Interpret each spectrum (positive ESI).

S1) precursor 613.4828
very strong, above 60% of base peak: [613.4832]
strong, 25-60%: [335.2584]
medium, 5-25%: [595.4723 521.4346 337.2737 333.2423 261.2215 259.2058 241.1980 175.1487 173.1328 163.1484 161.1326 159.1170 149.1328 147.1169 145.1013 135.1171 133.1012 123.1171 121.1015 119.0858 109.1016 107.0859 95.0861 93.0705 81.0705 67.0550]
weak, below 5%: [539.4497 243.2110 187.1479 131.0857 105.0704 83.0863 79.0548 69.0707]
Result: Ion C39H65O5+, likely [M+H]+ of C39H64O5; structure open. Class: Glycerolipids. Confidence 0.98. It comes off at 448 s.
Assigned peaks: 613.4832: C39H65O5+ (precursor) | 595.4723: C39H63O4+ loss of H2O | 521.4346: C36H57O2+ loss of C3H8O3 | 337.2737: C21H37O3+ | 335.2584: C21H35O3+ | 333.2423: C21H33O3+ | 261.2215: C18H29O+ | 259.2058: C18H27O+ | 243.2110: C18H27+ | 187.1479: C14H19+ | 175.1487: C13H19+ | 173.1328: C13H17+ | 163.1484: C12H19+ | 161.1326: C12H17+ | 159.1170: C12H15+ | 149.1328: C11H17+ | 147.1169: C11H15+ | 145.1013: C11H13+ | 135.1171: C10H15+ | 133.1012: C10H13+ | 131.0857: C10H11+ | 123.1171: C9H15+ | 121.1015: C9H13+ | 119.0858: C9H11+ | 109.1016: C8H13+ | 107.0859: C8H11+ | 105.0704: C8H9+ | 95.0861: C7H11+ | 93.0705: C7H9+ | 83.0863: C6H11+ | 81.0705: C6H9+ | 79.0548: C6H7+ | 69.0707: C5H9+ | 67.0550: C5H7+

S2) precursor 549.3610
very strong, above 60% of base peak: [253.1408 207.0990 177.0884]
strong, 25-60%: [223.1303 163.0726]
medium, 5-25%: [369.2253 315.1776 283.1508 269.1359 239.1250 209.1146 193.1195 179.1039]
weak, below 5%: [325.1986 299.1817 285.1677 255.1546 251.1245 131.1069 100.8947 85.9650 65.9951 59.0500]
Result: No confident match or formula. It comes off at 450 s.

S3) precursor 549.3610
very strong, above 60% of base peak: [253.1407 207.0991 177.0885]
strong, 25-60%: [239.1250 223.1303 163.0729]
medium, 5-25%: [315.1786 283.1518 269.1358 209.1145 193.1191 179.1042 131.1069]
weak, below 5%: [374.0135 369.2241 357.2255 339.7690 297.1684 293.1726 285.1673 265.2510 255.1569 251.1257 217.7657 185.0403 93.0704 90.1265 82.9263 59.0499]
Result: No confident match or formula. It comes off at 452 s.

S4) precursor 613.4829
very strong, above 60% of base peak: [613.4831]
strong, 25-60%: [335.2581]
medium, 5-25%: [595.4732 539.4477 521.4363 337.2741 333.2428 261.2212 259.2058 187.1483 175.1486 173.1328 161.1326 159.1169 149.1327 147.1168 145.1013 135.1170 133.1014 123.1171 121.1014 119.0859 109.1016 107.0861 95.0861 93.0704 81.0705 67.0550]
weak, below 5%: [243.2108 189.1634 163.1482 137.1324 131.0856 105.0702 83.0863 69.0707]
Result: Ion C39H65O5+, likely [M+H]+ of C39H64O5; structure open. Class: Glycerolipids. Confidence 0.98. It comes off at 449 s.
Assigned peaks: 613.4831: C39H65O5+ (precursor) | 595.4732: C39H63O4+ loss of H2O | 539.4477: C36H59O3+ loss of C3H6O2 | 521.4363: C36H57O2+ loss of C3H8O3 | 337.2741: C21H37O3+ | 335.2581: C21H35O3+ | 333.2428: C21H33O3+ | 261.2212: C18H29O+ | 259.2058: C18H27O+ | 243.2108: C18H27+ | 189.1634: C14H21+ | 187.1483: C14H19+ | 175.1486: C13H19+ | 173.1328: C13H17+ | 163.1482: C12H19+ | 161.1326: C12H17+ | 159.1169: C12H15+ | 149.1327: C11H17+ | 147.1168: C11H15+ | 145.1013: C11H13+ | 137.1324: C10H17+ | 135.1170: C10H15+ | 133.1014: C10H13+ | 131.0856: C10H11+ | 123.1171: C9H15+ | 121.1014: C9H13+ | 119.0859: C9H11+ | 109.1016: C8H13+ | 107.0861: C8H11+ | 105.0702: C8H9+ | 95.0861: C7H11+ | 93.0704: C7H9+ | 83.0863: C6H11+ | 81.0705: C6H9+ | 69.0707: C5H9+ | 67.0550: C5H7+

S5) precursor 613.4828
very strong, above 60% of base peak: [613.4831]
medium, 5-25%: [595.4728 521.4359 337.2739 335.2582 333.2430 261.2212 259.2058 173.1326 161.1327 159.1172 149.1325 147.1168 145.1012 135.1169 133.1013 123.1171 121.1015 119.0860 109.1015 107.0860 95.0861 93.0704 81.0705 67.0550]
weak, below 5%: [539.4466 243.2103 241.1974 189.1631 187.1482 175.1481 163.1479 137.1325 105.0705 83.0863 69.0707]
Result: Ion C39H65O5+, likely [M+H]+ of C39H64O5; structure open. Class: Glycerolipids. Confidence 0.98. It comes off at 452 s.
Assigned peaks: 613.4831: C39H65O5+ (precursor) | 595.4728: C39H63O4+ loss of H2O | 539.4466: C36H59O3+ loss of C3H6O2 | 521.4359: C36H57O2+ loss of C3H8O3 | 337.2739: C21H37O3+ | 335.2582: C21H35O3+ | 333.2430: C21H33O3+ | 261.2212: C18H29O+ | 259.2058: C18H27O+ | 243.2103: C18H27+ | 189.1631: C14H21+ | 187.1482: C14H19+ | 175.1481: C13H19+ | 173.1326: C13H17+ | 163.1479: C12H19+ | 161.1327: C12H17+ | 159.1172: C12H15+ | 149.1325: C11H17+ | 147.1168: C11H15+ | 145.1012: C11H13+ | 137.1325: C10H17+ | 135.1169: C10H15+ | 133.1013: C10H13+ | 123.1171: C9H15+ | 121.1015: C9H13+ | 119.0860: C9H11+ | 109.1015: C8H13+ | 107.0860: C8H11+ | 105.0705: C8H9+ | 95.0861: C7H11+ | 93.0704: C7H9+ | 83.0863: C6H11+ | 81.0705: C6H9+ | 69.0707: C5H9+ | 67.0550: C5H7+

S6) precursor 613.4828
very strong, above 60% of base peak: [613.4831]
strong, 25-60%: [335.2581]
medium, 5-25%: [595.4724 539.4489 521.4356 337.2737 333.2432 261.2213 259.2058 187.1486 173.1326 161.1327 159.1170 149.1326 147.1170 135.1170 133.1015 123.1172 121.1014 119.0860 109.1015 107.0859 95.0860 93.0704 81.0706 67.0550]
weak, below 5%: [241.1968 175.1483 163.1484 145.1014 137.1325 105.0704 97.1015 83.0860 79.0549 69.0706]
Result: Composition C39H65O5+; not identified further. Confidence 1.00. It comes off at 453 s.
Assigned peaks: 613.4831: C39H65O5+ (precursor) | 595.4724: C39H63O4+ loss of H2O | 539.4489: C36H59O3+ loss of C3H6O2 | 521.4356: C36H57O2+ loss of C3H8O3 | 337.2737: C21H37O3+ | 335.2581: C21H35O3+ | 333.2432: C21H33O3+ | 261.2213: C18H29O+ | 259.2058: C18H27O+ | 187.1486: C14H19+ | 175.1483: C13H19+ | 173.1326: C13H17+ | 163.1484: C12H19+ | 161.1327: C12H17+ | 159.1170: C12H15+ | 149.1326: C11H17+ | 147.1170: C11H15+ | 145.1014: C11H13+ | 137.1325: C10H17+ | 135.1170: C10H15+ | 133.1015: C10H13+ | 123.1172: C9H15+ | 121.1014: C9H13+ | 119.0860: C9H11+ | 109.1015: C8H13+ | 107.0859: C8H11+ | 105.0704: C8H9+ | 97.1015: C7H13+ | 95.0860: C7H11+ | 93.0704: C7H9+ | 83.0860: C6H11+ | 81.0706: C6H9+ | 79.0549: C6H7+ | 69.0706: C5H9+ | 67.0550: C5H7+

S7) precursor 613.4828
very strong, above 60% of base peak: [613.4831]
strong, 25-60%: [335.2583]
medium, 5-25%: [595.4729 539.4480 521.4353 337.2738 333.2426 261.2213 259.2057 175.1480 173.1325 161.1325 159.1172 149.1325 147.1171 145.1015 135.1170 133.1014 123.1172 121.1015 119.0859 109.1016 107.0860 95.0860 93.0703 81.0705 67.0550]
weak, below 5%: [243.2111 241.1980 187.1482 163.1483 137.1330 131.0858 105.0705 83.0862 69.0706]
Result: Ion C39H65O5+, likely [M+H]+ of C39H64O5; structure open. Confidence 0.98. It comes off at 451 s.
Assigned peaks: 613.4831: C39H65O5+ (precursor) | 595.4729: C39H63O4+ loss of H2O | 539.4480: C36H59O3+ loss of C3H6O2 | 521.4353: C36H57O2+ loss of C3H8O3 | 337.2738: C21H37O3+ | 335.2583: C21H35O3+ | 333.2426: C21H33O3+ | 261.2213: C18H29O+ | 259.2057: C18H27O+ | 243.2111: C18H27+ | 187.1482: C14H19+ | 175.1480: C13H19+ | 173.1325: C13H17+ | 163.1483: C12H19+ | 161.1325: C12H17+ | 159.1172: C12H15+ | 149.1325: C11H17+ | 147.1171: C11H15+ | 145.1015: C11H13+ | 137.1330: C10H17+ | 135.1170: C10H15+ | 133.1014: C10H13+ | 131.0858: C10H11+ | 123.1172: C9H15+ | 121.1015: C9H13+ | 119.0859: C9H11+ | 109.1016: C8H13+ | 107.0860: C8H11+ | 105.0705: C8H9+ | 95.0860: C7H11+ | 93.0703: C7H9+ | 83.0862: C6H11+ | 81.0705: C6H9+ | 69.0706: C5H9+ | 67.0550: C5H7+

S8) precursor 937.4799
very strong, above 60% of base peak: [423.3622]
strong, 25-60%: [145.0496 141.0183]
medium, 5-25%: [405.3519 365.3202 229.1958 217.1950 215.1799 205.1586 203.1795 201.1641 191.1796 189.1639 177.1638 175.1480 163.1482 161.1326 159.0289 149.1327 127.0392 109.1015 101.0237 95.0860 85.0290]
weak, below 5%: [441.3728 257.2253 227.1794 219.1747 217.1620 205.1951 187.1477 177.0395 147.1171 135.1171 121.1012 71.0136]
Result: Composition C48H73O18+; not identified further. Confidence 0.93. It comes off at 443 s.
Assigned peaks: 423.3622: C30H47O+ | 405.3519: C30H45+ | 365.3202: C27H41+ | 229.1958: C17H25+ | 227.1794: C17H23+ | 217.1950: C16H25+ | 215.1799: C16H23+ | 205.1951: C15H25+ | 205.1586: C14H21O+ | 203.1795: C15H23+ | 201.1641: C15H21+ | 191.1796: C14H23+ | 189.1639: C14H21+ | 187.1477: C14H19+ | 177.1638: C13H21+ | 177.0395: C6H9O6+ | 175.1480: C13H19+ | 163.1482: C12H19+ | 161.1326: C12H17+ | 159.0289: C6H7O5+ | 149.1327: C11H17+ | 147.1171: C11H15+ | 145.0496: C6H9O4+ | 141.0183: C6H5O4+ | 135.1171: C10H15+ | 127.0392: C6H7O3+ | 121.1012: C9H13+ | 109.1015: C8H13+ | 101.0237: C4H5O3+ | 95.0860: C7H11+ | 85.0290: C4H5O2+

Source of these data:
Sample origin: Glycyrrhiza glabra
Mass spectrometer: Orbitrap Fusion
Study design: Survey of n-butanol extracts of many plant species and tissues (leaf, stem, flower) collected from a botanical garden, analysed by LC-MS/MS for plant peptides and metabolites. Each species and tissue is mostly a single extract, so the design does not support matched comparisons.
Setting: botanical garden, adult live plants
Material: stem
Title: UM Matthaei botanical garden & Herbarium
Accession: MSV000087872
